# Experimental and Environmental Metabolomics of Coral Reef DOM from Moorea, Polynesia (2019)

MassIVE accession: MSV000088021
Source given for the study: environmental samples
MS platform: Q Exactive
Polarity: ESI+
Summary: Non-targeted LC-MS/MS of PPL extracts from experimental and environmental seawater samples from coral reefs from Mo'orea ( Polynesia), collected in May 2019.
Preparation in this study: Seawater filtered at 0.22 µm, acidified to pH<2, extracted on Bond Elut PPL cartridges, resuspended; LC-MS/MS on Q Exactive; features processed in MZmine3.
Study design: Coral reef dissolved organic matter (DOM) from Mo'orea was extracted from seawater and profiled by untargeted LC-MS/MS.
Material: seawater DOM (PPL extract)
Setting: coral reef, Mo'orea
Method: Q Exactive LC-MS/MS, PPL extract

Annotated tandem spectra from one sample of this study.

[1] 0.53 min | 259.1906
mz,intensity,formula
83.0493,14,C5H7O+ (loss of C9H20O3)
84.9599,7,
101.0598,91,C5H9O2+ (loss of C9H18O2)
111.0442,76,C6H7O2+ (loss of C8H20O2)
129.0547,100,C6H9O3+ (loss of C8H18O)
147.0653,90,C6H11O4+ (loss of C8H16)
171.1168,3,
190.9888,5,
194.9389,3,
194.9739,12,
211.9531,3,
212.9496,37,
216.9508,4,
217.9524,11,
230.9694,10,
235.9639,17,
240.9532,21,
248.9804,5,
Identity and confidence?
Likely formula C14H26O4 ([M+H]+, ion C14H27O4+). Confidence 0.95.
Chance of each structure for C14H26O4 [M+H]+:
- Mono(2-ethylhexyl) adipate, CCCCC(CC)COC(=O)CCCCC(=O)O, p=0.13
- Diisobutyl adipate, CC(C)COC(=O)CCCCC(=O)OCC(C)C, p=0.06
- dibutyladipate, CCCCOC(=O)CCCCC(=O)OCCCC, p=0.04
- other, p=0.77

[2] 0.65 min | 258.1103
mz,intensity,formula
84.0811,5,C5H10N+ (loss of C3H11O6P)
86.0966,9,C5H12N+ (loss of C3H9O6P)
87.0443,4,C4H7O2+ (loss of C4H14NO4P)
104.1071,100,C5H14NO+ (loss of C3H7O5P)
109.0763,7,
112.0507,13,
116.0710,6,C5H10NO2+ (loss of C3H11O4P)
124.9999,9,C2H6O4P+ (loss of C6H15NO2)
142.0605,5,
146.0926,5,
155.0639,17,
184.0736,6,C5H15NO4P+ (loss of C3H6O2)
198.1108,4,
216.0808,7,
217.0686,7,
226.0686,15,
240.0812,4,
240.1557,7,
Best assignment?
The ion is C8H21NO6P+. Confidence 1.00.

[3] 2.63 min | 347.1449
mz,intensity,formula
96.0445,5,C5H6NO+
98.0601,5,C5H8NO+
116.0708,3,
126.0551,12,C6H8NO2+
138.0551,100,C7H8NO2+
144.0657,16,C6H10NO3+
162.0764,4,C6H12NO4+ (loss of C8H11NO4)
168.0657,18,C8H10NO3+ (loss of C6H13NO5)
186.0762,8,C8H12NO4+ (loss of C6H11NO4)
Identity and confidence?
The ion is C14H23N2O8+. Likely class: Organooxygen compounds. Confidence 0.99.

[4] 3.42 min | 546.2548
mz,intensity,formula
75.0443,36,C3H7O2+
97.0649,23,C6H9O+
99.0441,100,C5H7O2+
101.0597,16,C5H9O2+
113.0598,15,C6H9O2+
123.0441,6,C7H7O2+
125.0598,13,C7H9O2+
129.0911,8,C7H13O2+
136.0758,18,C8H10NO+
145.0861,19,C7H13O3+
148.0758,18,C9H10NO+
157.0861,15,C8H13O3+
165.0548,27,C9H9O3+
182.0813,29,C9H12NO3+
189.1122,7,C9H17O4+
194.0813,13,C10H12NO3+
262.1078,7,C14H16NO4+
546.2592,7,precursor
Annotation?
The ion is C25H40NO12+. Likely class: Carboxylic acids and derivatives. Confidence 0.99.

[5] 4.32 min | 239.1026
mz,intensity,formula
107.0855,4,C8H11+ (loss of C3H4N2O4)
119.0856,5,C9H11+ (loss of C2H4N2O4)
133.1012,5,C10H13+ (loss of CH2N2O4)
147.0805,5,C10H11O+ (loss of CH4N2O3)
161.0711,37,C9H9N2O+ (loss of C2H6O3)
161.0955,7,
175.1118,6,
179.0818,7,C9H11N2O2+ (loss of C2H4O2)
179.1062,6,
180.0894,4,C9H12N2O2+•
189.0662,5,C10H9N2O2+ (loss of CH6O2)
193.0978,4,C10H13N2O2+ (loss of CH2O2)
203.1066,4,
207.0767,31,C10H11N2O3+ (loss of CH4O)
208.0605,10,C10H10NO4+ (loss of CH5N)
221.0923,22,C11H13N2O3+ (loss of H2O)
221.1173,7,
239.1033,100,precursor
Identity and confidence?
Likely formula C11H14N2O4 ([M+H]+, ion C11H15N2O4+). Confidence 0.95.
Chance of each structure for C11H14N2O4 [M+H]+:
- 3-[5-(3-methoxy-3-oxopropyl)pyrazin-2-yl]propanoic acid, COC(=O)CCc1cnc(CCC(=O)O)cn1, p=0.17
- other, p=0.83

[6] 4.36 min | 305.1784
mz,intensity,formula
79.0545,6,C6H7+
83.0493,7,C5H7O+
93.0699,6,C7H9+
95.0856,23,C7H11+
99.0805,22,C6H11O+
101.0598,17,C5H9O2+
105.0701,6,C8H9+
111.0441,21,C6H7O2+ (loss of C9H22O2S)
119.0856,7,C9H11+ (loss of C6H18O4S)
123.0805,22,C8H11O+ (loss of C7H18O3S)
129.0547,14,C6H9O3+ (loss of C9H20OS)
147.0654,8,C6H11O4+ (loss of C9H18S)
155.0526,6,C8H11OS+ (loss of C7H18O3)
157.1017,6,C12H13+ (loss of C3H16O4S)
221.1537,12,C14H21O2+ (loss of CH8O2S)
273.1235,7,
287.1359,11,
305.1797,100,precursor
Annotation?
Formula only (level 4): C15H28O4S, [M+H]+.

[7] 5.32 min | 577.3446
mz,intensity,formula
86.0966,100,C5H12N+
101.0711,5,C4H9N2O+
116.0708,3,
128.1070,3,
129.1022,2,
132.1020,4,
173.1286,77,C8H17N2O2+
199.1805,4,
201.1235,53,C9H17N2O3+
215.1394,7,C10H19N2O3+
243.1342,5,C11H19N2O4+
245.1862,96,C12H25N2O3+
251.1395,2,
269.1501,4,
269.1862,4,C14H25N2O3+
297.1453,2,
314.2077,18,C15H28N3O4+
445.3028,5,C21H41N4O6+ (loss of C5H8O4)
What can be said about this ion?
Likely formula C26H48N4O10 ([M+H]+, ion C26H49N4O10+). Confidence 0.94.

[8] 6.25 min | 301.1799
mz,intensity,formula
95.0857,9,C7H11+
107.0856,23,C8H11+ (loss of C11H14O3)
109.1013,7,C8H13+ (loss of C11H12O3)
121.0649,100,C8H9O+ (loss of C11H16O2)
121.1011,7,C9H13+ (loss of C10H12O3)
133.1013,18,C10H13+ (loss of C9H12O3)
135.0806,12,C9H11O+ (loss of C10H14O2)
147.0806,20,C10H11O+ (loss of C9H14O2)
149.0964,11,C10H13O+ (loss of C9H12O2)
159.0806,8,C11H11O+ (loss of C8H14O2)
163.1120,13,C11H15O+ (loss of C8H10O2)
167.1071,7,C10H15O2+ (loss of C9H10O)
173.0963,16,C12H13O+ (loss of C7H12O2)
241.1590,14,C17H21O+ (loss of C2H4O2)
255.1746,9,C18H23O+ (loss of CH2O2)
265.1599,20,C19H21O+ (loss of 2 H2O)
283.1701,13,C19H23O2+ (loss of H2O)
301.1800,46,precursor
Best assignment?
The ion is C19H25O3+. Confidence 1.00.

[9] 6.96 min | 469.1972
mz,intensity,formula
93.0699,2,
99.0442,5,C5H7O2+
107.0857,3,
109.0649,3,
121.1013,3,
266.0817,2,
268.0974,4,C16H14NO3+
270.0764,26,C15H12NO4+ (loss of C10H17NO3)
284.0920,52,C16H14NO4+ (loss of C9H15NO3)
294.0762,3,
296.0919,9,C17H14NO4+ (loss of C8H15NO3)
298.1078,3,
300.1237,6,C17H18NO4+ (loss of C8H11NO3)
312.0870,28,C17H14NO5+ (loss of C8H15NO2)
326.1027,100,C18H16NO5+ (loss of C7H13NO2)
344.1133,74,C18H18NO6+ (loss of C7H11NO)
419.1606,4,
437.1709,4,
What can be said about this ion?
The ion is C25H29N2O7+. Confidence 0.94.

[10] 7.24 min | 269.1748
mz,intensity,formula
95.0856,30,C7H11+ (loss of C8H14O4)
97.0649,44,C6H9O+ (loss of C9H16O3)
107.0856,65,C8H11+ (loss of C7H14O4)
109.1013,31,C8H13+ (loss of C7H12O4)
121.1013,35,C9H13+ (loss of C6H12O4)
125.0598,30,C7H9O2+ (loss of C8H16O2)
125.0962,30,C8H13O+ (loss of C7H12O3)
133.1013,25,C10H13+ (loss of C5H12O4)
149.0964,32,C10H13O+ (loss of C5H12O3)
167.1069,80,C10H15O2+ (loss of C5H10O2)
191.1069,31,C12H15O2+ (loss of C3H10O2)
191.1432,27,
193.1224,39,C12H17O2+ (loss of C3H8O2)
207.1382,74,C13H19O2+ (loss of C2H6O2)
209.1170,47,C12H17O3+ (loss of C3H8O)
233.1540,39,C15H21O2+ (loss of 2 H2O)
251.1280,69,
251.1644,100,C15H23O3+ (loss of H2O)
Annotation?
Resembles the [M+H-H2O]+ spectrum of 5-hydroxyculmorin (CC1(C)C(O)CCC2(C)C3C(O)CC2(C)C(O)C31, m/z 237.1849); the precursor differs by +O2. That gives C15H25O4+. The link is tentative.

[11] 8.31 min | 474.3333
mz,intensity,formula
81.0702,2,C6H9+
93.0700,2,C7H9+
95.0493,2,C6H7O+
95.0856,3,C7H11+
107.0857,2,C8H11+
109.0650,2,C7H9O+
109.1013,2,C8H13+
119.0857,1,C9H11+
121.1012,2,C9H13+
133.1012,1,C10H13+
150.0916,2,C9H12NO+
178.0862,2,C10H12NO2+
210.1127,15,C11H16NO3+
220.1080,4,C11H14N3O2+
382.2856,6,C24H36N3O+ (loss of C3H8O3)
424.2966,5,C26H38N3O2+ (loss of CH6O2)
456.3231,19,C27H42N3O3+ (loss of H2O)
474.3334,100,precursor
Identity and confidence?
The ion is C27H44N3O4+. Confidence 0.99.

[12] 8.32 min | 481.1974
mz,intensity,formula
99.0441,3,
108.0808,4,
122.0965,4,C8H12N+
150.0915,100,C9H12NO+
256.0969,2,
270.0761,6,C15H12NO4+
272.0921,5,C15H14NO4+
284.0919,9,C16H14NO4+ (loss of C10H15NO3)
312.0870,3,
314.1025,3,
326.1026,7,C18H16NO5+ (loss of C8H13NO2)
332.1130,4,
344.1130,11,C18H18NO6+ (loss of C8H11NO)
407.1982,5,C24H27N2O4+ (loss of C2H2O3)
421.1762,5,C24H25N2O5+ (loss of C2H4O2)
431.1603,6,C25H23N2O5+ (loss of CH6O2)
435.1918,16,C25H27N2O5+ (loss of CH2O2)
463.1865,6,C26H27N2O6+ (loss of H2O)
What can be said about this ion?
Likely formula C26H28N2O7 ([M+H]+, ion C26H29N2O7+). Confidence 0.88.

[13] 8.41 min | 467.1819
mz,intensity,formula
95.0858,8,C7H11+
99.0442,10,C5H7O2+
107.0856,9,C8H11+
347.1396,30,C21H19N2O3+ (loss of C4H8O4)
349.1547,21,C21H21N2O3+ (loss of C4H6O4)
361.1550,11,C22H21N2O3+ (loss of C3H6O4)
363.1705,13,C22H23N2O3+ (loss of C3H4O4)
375.1345,39,C22H19N2O4+ (loss of C3H8O3)
379.1658,29,C22H23N2O4+ (loss of C3H4O3)
389.1503,16,C23H21N2O4+ (loss of C2H6O3)
391.1659,33,C23H23N2O4+ (loss of C2H4O3)
407.1607,100,C23H23N2O5+ (loss of C2H4O2)
417.1449,46,C24H21N2O5+ (loss of CH6O2)
421.1763,70,C24H25N2O5+ (loss of CH2O2)
435.1553,34,C24H23N2O6+ (loss of CH4O)
449.1707,28,C25H25N2O6+ (loss of H2O)
453.1671,7,C24H25N2O7+ (loss of CH2)
467.1791,39,precursor
Annotation?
Likely formula C25H26N2O7 ([M+H]+, ion C25H27N2O7+). Confidence 0.76.

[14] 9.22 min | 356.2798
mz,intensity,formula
81.0701,3,
85.0286,100,C4H5O2+
87.0442,7,C4H7O2+
93.0698,3,
95.0856,5,C7H11+
107.0856,3,
109.1012,3,
121.1012,3,
135.1167,3,
195.1745,43,C13H23O+ (loss of C7H15NO3)
213.1850,34,C13H25O2+ (loss of C7H13NO2)
294.2219,20,
297.2064,49,C17H29O4+ (loss of C3H9N)
302.1902,4,
303.2322,4,
320.2011,15,
338.2120,15,
356.2809,58,precursor
Identity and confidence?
Level 3: CAR 13:1 | C20H37NO4 | [M+H]+.

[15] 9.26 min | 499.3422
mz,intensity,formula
95.0841,8,
121.0995,10,
147.1170,9,C11H15+
153.0912,50,C9H13O2+
173.1324,8,C13H17+
201.1275,28,C14H17O+
203.1430,9,C14H19O+
215.1433,15,C15H19O+
255.1749,13,C18H23O+
273.1855,12,C18H25O2+
329.2486,8,C22H33O2+ (loss of C9H14O3)
337.2529,38,C24H33O+ (loss of C7H14O4)
355.2636,100,C24H35O2+ (loss of C7H12O3)
407.2946,9,C28H39O2+ (loss of C3H8O3)
445.3108,11,C31H41O2+ (loss of 3 H2O)
463.3212,45,C31H43O3+ (loss of 2 H2O)
481.3318,83,C31H45O4+ (loss of H2O)
499.3448,62,precursor
Identity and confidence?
The ion is C31H47O5+. Likely class: Steroids and steroid derivatives. Confidence 1.00.

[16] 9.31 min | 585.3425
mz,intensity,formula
95.0856,18,C7H11+
121.1012,20,C9H13+
147.1169,16,C11H15+
153.0912,100,C9H13O2+
173.1327,16,C13H17+
187.1481,13,C14H19+
201.1274,51,C14H17O+
203.1432,19,C14H19O+
215.1433,29,C15H19O+
241.1590,17,C17H21O+
255.1744,28,C18H23O+
337.2528,96,C24H33O+
441.2640,85,C27H37O5+ (loss of C7H12O3)
445.3102,22,C31H41O2+ (loss of C3H8O6)
463.3210,74,C31H43O3+ (loss of C3H6O5)
481.3315,31,C31H45O4+ (loss of C3H4O4)
567.3322,43,C34H47O7+ (loss of H2O)
585.3430,35,precursor
Identity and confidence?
The ion is C34H49O8+. Confidence 1.00.

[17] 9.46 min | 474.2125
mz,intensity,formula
81.0702,35,C6H9+
93.0700,18,C7H9+
95.0856,48,C7H11+
105.0699,15,C8H9+
107.0857,21,C8H11+
109.1013,30,C8H13+
119.0856,18,C9H11+
121.1012,26,C9H13+
123.1169,23,C9H15+
133.1013,22,C10H13+
135.1170,19,C10H15+
137.1326,24,C10H17+
189.1637,14,C14H21+
191.1796,53,C14H23+
252.0142,88,C10H6NO7+
333.2433,22,
394.2018,44,C24H28NO4+ (loss of CH4O4)
412.2124,100,C24H30NO5+ (loss of CH2O3)
What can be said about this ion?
The ion is C25H32NO8+. Likely class: Naphthopyrans. Confidence 1.00.

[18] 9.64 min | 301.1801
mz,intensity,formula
81.0702,30,C6H9+
95.0857,33,C7H11+
107.0856,49,C8H11+ (loss of C11H14O3)
109.1013,32,C8H13+ (loss of C11H12O3)
121.1013,31,C9H13+ (loss of C10H12O3)
135.0806,34,C9H11O+ (loss of C10H14O2)
149.0963,26,C10H13O+ (loss of C9H12O2)
157.1014,21,C12H13+ (loss of C7H12O3)
163.0755,34,C10H11O2+ (loss of C9H14O)
171.1173,25,C13H15+ (loss of C6H10O3)
208.1249,22,C16H16+•
209.1337,21,
223.1485,100,C17H19+ (loss of C2H6O3)
241.1615,21,
251.1433,66,C18H19O+ (loss of CH6O2)
269.1547,52,C18H21O2+ (loss of CH4O)
283.1689,38,C19H23O2+ (loss of H2O)
301.1796,76,precursor
Identity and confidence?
The ion is C19H25O3+. Confidence 1.00.

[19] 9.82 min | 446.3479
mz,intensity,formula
81.0702,3,C6H9+
93.0699,2,C7H9+
95.0857,4,C7H11+
99.0442,8,C5H7O2+
100.1122,4,C6H14N+
105.0699,2,C8H9+
107.0856,2,C8H11+
109.1014,3,C8H13+
119.0857,2,C9H11+
121.1014,2,C9H13+
144.1021,4,C7H14NO2+
145.1015,2,C11H13+
149.0966,2,C10H13O+
159.1170,2,C12H15+
236.1496,9,C10H22NO5+
285.2430,2,C17H33O3+ (loss of C7H15NO3)
410.2638,2,
446.3482,100,precursor
Best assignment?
Level 3: LDGTS 14:0 | C24H47NO6 | [M+H]+.

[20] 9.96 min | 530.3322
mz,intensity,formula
81.0702,48,C6H9+
91.0543,42,C7H7+
93.0700,42,C7H9+
95.0856,46,C7H11+
105.0700,54,C8H9+
109.1013,43,C8H13+
119.0856,66,C9H11+
121.1013,51,C9H13+
131.0856,42,C10H11+
133.1013,65,C10H13+
147.1170,64,C11H15+
159.1171,48,C12H15+
161.1327,100,C12H17+
171.1172,50,C13H15+
173.1328,39,C13H17+
175.1482,75,C13H19+
241.1954,97,C18H25+
259.2061,100,
What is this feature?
Level 3: related to the [M+NH4]+ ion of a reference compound, C=C1C(OC2OC(CO)C(O)C(O)C2O)CC2C(C)(C)C(O)CCC2(C)C1CCC(C)=CCO, with +CO (+27.9949 Da). That gives C27H44O9 ([M+NH4]+). The link is tentative.
